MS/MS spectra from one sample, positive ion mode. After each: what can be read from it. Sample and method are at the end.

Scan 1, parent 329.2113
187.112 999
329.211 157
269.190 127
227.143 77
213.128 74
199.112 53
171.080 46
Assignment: Ion formula C21H29O3+; adduct and structure open. Class: Prenol lipids. Confidence 1.00. tR 348 s.
Fragment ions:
329.211 precursor
269.190 C19H25O+ (loss of C2H4O2)
227.143 C16H19O+
213.128 C15H17O+
199.112 C14H15O+
187.112 C13H15O+
171.080 C12H11O+

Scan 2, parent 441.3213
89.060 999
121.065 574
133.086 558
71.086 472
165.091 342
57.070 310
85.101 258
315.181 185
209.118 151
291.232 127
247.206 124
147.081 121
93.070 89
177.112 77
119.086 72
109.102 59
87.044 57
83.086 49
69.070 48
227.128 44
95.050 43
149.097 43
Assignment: Ion formula C25H45O6+; adduct and structure open. Confidence 0.99. tR 345 s.
Fragment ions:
315.181 C16H27O6+
291.232 C19H31O2+
247.206 C17H27O+
227.128 C12H19O4+
209.118 C12H17O3+
165.091 C10H13O2+
149.097 C10H13O+
147.081 C10H11O+
121.065 C8H9O+
119.086 C9H11+
109.102 C8H13+
95.050 C6H7O+
93.070 C7H9+
87.044 C4H7O2+
85.101 C6H13+
83.086 C6H11+
71.086 C5H11+
69.070 C5H9+
57.070 C4H9+

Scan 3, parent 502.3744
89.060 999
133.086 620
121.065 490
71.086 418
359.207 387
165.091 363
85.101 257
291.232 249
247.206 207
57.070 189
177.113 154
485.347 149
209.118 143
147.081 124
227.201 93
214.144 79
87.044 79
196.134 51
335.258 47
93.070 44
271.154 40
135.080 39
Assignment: Ion formula C27H52NO7+; adduct and structure open. Class: Benzene and substituted derivatives. Confidence 1.00. tR 344 s.
Fragment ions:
485.347 C27H49O7+ (loss of NH3)
359.207 C18H31O7+
271.154 C14H23O5+
247.206 C17H27O+
227.201 C14H27O2+
214.144 C11H20NO3+
209.118 C12H17O3+
196.134 C11H18NO2+
165.091 C10H13O2+
147.081 C10H11O+
121.065 C8H9O+
93.070 C7H9+
87.044 C4H7O2+
85.101 C6H13+
71.086 C5H11+
57.070 C4H9+

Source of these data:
Organism or sample type: Homo sapiens
Instrument: Q Exactive
This injection: time: day 18; method: C18 reverse phase, positive ESI, Q Exactive; clinical group: Staphylococcus aureus device infection; extract: methanol-water (4:1); treatment: bacteriophage therapy with antibiotics; material: saliva swab
Dataset: Bacteriophage
